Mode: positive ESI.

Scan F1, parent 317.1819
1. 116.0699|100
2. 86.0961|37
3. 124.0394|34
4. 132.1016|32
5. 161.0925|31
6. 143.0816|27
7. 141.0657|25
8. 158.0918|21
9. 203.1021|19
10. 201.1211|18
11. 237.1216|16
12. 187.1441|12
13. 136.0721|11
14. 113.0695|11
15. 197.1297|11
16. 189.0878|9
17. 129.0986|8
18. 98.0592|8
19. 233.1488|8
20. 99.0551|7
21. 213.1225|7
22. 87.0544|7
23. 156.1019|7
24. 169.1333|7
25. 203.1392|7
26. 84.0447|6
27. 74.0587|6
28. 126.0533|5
Ion C13H25N4O5+, likely [M+H]+ of C13H24N4O5; structure open. Estimated probability 0.96. Eluted at 45 s.
Fragment ions: 84.0447 C4H6NO+; 86.0961 C5H12N+; 87.0544 C3H7N2O+; 98.0592 C5H8NO+; 99.0551 C4H7N2O+; 116.0699 C5H10NO2+; 124.0394 C6H6NO2+; 132.1016 C6H14NO2+; 136.0721 C3H10N3O3+; 141.0657 C6H9N2O2+; 143.0816 C6H11N2O2+; 156.1019 C8H14NO2+; 158.0918 C6H12N3O2+; 161.0925 C6H13N2O3+; 169.1333 C9H17N2O+; 187.1441 C9H19N2O2+; 203.1021 C8H15N2O4+; 203.1392 C9H19N2O3+; 213.1225 C10H17N2O3+; 233.1488 C10H21N2O4+ (C3H4N2O lost); 237.1216 C12H17N2O3+ (CH8N2O2 lost)

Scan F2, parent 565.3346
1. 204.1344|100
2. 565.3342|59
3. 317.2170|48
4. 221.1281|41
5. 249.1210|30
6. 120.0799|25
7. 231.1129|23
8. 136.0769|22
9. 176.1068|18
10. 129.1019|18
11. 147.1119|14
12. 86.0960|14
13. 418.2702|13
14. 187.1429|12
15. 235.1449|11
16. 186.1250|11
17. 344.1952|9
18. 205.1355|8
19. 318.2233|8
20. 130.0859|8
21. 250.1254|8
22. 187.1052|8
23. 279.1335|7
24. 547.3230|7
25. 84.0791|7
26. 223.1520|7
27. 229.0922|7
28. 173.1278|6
Ion C27H45N6O7+, likely [M+H]+ of C27H44N6O7; structure open. Class: Polypeptides. Estimated probability 0.99. Eluted at 163 s.
Chance of each structure for C27H44N6O7 [M+H]+: CC(C)CC(NC(=O)C(NC(=O)C(N)Cc1ccccc1)C(C)O)C(=O)NCC(=O)NC(CCCCN)C(=O)O (in silico) 0.13; CCC(C)C(NC(=O)C(NC(=O)C(N)Cc1ccccc1)C(C)O)C(=O)NCC(=O)NC(CCCCN)C(=O)O (in silico) 0.06; something else 0.81
Fragment ions: 86.0960 C5H12N+; 130.0859 C6H12NO2+; 147.1119 C6H15N2O2+; 173.1278 C8H17N2O2+; 176.1068 C11H14NO+; 187.1429 C9H19N2O2+; 204.1344 C8H18N3O3+; 221.1281 C12H17N2O2+; 229.0922 C8H13N4O4+; 231.1129 C13H15N2O2+; 249.1210 C11H15N5O2+•; 317.2170 C14H29N4O4+; 344.1952 C19H26N3O3+; 547.3230 C27H43N6O6+ (H2O lost); 565.3342 C27H45N6O7+ (precursor)

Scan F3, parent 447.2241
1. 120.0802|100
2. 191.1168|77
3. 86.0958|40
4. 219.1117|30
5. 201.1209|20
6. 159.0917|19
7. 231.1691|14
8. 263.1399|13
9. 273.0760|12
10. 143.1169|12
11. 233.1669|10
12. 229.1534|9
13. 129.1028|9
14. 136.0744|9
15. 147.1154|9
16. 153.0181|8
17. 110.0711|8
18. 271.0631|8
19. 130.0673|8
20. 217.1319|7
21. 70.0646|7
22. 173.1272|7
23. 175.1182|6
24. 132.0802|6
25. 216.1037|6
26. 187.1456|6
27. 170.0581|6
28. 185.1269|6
The ion is C22H31N4O6+. Another ion of the same compound would help confirm this. Estimated probability 0.95. Eluted at 214 s.
Fragment ions: 70.0646 C4H8N+; 86.0958 C5H12N+; 110.0711 C5H8N3+; 132.0802 C9H10N+; 136.0744 C8H10NO+; 143.1169 C7H15N2O+; 147.1154 C11H15+; 153.0181 C7H5O4+; 159.0917 C10H11N2+; 173.1272 C8H17N2O2+; 175.1182 C6H15N4O2+; 185.1269 C9H17N2O2+; 191.1168 C11H15N2O+; 217.1319 C13H17N2O+; 219.1117 C12H15N2O2+; 229.1534 C11H21N2O3+; 231.1691 C11H23N2O3+; 263.1399 C17H17N3+•

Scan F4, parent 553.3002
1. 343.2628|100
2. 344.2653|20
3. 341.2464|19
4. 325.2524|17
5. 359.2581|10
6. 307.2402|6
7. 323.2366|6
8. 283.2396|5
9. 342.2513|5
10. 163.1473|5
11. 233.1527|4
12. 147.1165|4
Level 3: related to the [M+H-2H2O]+ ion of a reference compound, CC(CC(=O)O)C1CCC2C3C(O)CC4CC(OC5OC(C(=O)O)C(O)C(O)C5O)CCC4(C)C3CCC12C, with +H2O2 (+34.0055 Da). That gives C29H45O10+. Probably two hydroxyls across a double bond; the site is not known. The link is tentative. Eluted at 299 s.
Fragment ions: 147.1165 C11H15+; 163.1473 C12H19+; 233.1527 C15H21O2+; 307.2402 C23H31+; 325.2524 C23H33O+; 341.2464 C23H33O2+; 343.2628 C23H35O2+

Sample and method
Organism: Mus musculus
Acquired on: impact
Method: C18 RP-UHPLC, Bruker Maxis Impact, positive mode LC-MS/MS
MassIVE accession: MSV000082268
